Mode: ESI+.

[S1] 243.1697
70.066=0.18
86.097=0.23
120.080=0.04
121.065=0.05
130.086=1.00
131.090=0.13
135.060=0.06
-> Ion C12H23N2O3+, likely [M+H]+ of C12H22N2O3; structure open. Likely class: Carboxylic acids and derivatives. Confidence 0.97. Observed at 207 s.
Peak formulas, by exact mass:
- 86.097: C5H12N+ loss of C7H11NO3
- 120.080: C8H10N+ loss of C4H13NO3
- 121.065: C8H9O+ loss of C4H14N2O2
- 130.086: C6H12NO2+ loss of C6H11NO

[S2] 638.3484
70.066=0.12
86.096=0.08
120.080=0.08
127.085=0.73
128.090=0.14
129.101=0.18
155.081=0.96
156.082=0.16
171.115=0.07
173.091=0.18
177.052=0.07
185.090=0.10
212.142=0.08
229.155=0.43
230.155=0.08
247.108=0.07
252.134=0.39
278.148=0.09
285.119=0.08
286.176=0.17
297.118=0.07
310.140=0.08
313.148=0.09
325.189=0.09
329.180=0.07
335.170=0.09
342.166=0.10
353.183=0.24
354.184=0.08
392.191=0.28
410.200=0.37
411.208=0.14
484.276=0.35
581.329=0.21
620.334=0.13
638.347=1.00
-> Ion C29H48N7O9+, likely [M+H]+ of C29H47N7O9; structure open. Likely class: Polypeptides. Confidence 0.97. Observed at 210 s.
Possible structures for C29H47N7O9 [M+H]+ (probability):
- CCC(C)C(NC(=O)C1CCCN1C(=O)CNC(=O)C(NC(=O)C1CCCN1C(=O)C1CCCN1C(=O)CN)C(C)O)C(=O)O (in silico), p=0.07
- CC(C)CC(NC(=O)C1CCCN1C(=O)CNC(=O)C(NC(=O)C1CCCN1C(=O)C1CCCN1C(=O)CN)C(C)O)C(=O)O (in silico), p=0.04
- none of these, p=0.89
Peak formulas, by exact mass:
- 70.066: C4H8N+
- 86.096: C5H12N+
- 120.080: C8H10N+
- 127.085: C6H11N2O+
- 155.081: C7H11N2O2+
- 173.091: C7H13N2O3+
- 177.052: C6H5N6O+
- 212.142: C15H18N+
- 229.155: C11H21N2O3+
- 247.108: C13H15N2O3+
- 252.134: C12H18N3O3+
- 285.119: C11H17N4O5+
- 313.148: C12H25O9+
- 411.208: C15H31N4O9+
- 484.276: C22H38N5O7+ loss of C7H10N2O2
- 581.329: C27H45N6O8+ loss of C2H3NO
- 638.347: C29H48N7O9+ precursor

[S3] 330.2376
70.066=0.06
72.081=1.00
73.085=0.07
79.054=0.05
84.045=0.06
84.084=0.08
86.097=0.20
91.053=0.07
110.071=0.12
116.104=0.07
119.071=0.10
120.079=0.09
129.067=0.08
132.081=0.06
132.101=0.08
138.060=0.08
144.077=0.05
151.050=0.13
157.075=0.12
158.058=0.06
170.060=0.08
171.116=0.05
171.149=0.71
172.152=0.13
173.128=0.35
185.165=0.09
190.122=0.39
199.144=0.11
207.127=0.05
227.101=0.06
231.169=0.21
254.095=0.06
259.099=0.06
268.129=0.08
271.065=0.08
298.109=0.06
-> Ion C16H32N3O4+, likely [M+H]+ of C16H31N3O4; structure open. Confidence 0.93. Observed at 211 s.
Possible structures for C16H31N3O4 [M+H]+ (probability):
- Val-Val-Ile, CCC(C)C(NC(=O)C(NC(=O)C(N)C(C)C)C(C)C)C(=O)O, p=0.30
- Val-Val-Leu, CC(C)CC(NC(=O)C(NC(=O)C(N)C(C)C)C(C)C)C(=O)O, p=0.09
- none of these, p=0.61
Peak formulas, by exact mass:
- 72.081: C4H10N+
- 79.054: C6H7+
- 86.097: C5H12N+
- 91.053: C7H7+
- 110.071: C5H8N3+
- 132.081: C9H10N+ loss of C7H22N2O4
- 132.101: C6H14NO2+ loss of C10H18N2O2
- 144.077: C5H10N3O2+ loss of C11H22O2
- 151.050: C7H7N2O2+ loss of C9H25NO2
- 157.075: C10H9N2+ loss of C6H23NO4
- 170.060: C11H8NO+ loss of C5H24N2O3
- 171.116: C13H15+ loss of C3H17N3O4
- 171.149: C9H19N2O+ loss of C7H13NO3
- 173.128: C8H17N2O2+ loss of C8H15NO2
- 185.165: C10H21N2O+ loss of C6H11NO3
- 199.144: C10H19N2O2+ loss of C6H13NO2
- 231.169: C11H23N2O3+ loss of C5H9NO

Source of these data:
Species: Acinonyx jubatus
Instrument: maXis
Study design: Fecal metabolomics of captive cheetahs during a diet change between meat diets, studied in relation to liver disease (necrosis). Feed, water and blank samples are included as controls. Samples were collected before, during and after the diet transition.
Sample: health: unhealthy; material: feces; time: Day 21; method: C18 positive ESI maXis
Data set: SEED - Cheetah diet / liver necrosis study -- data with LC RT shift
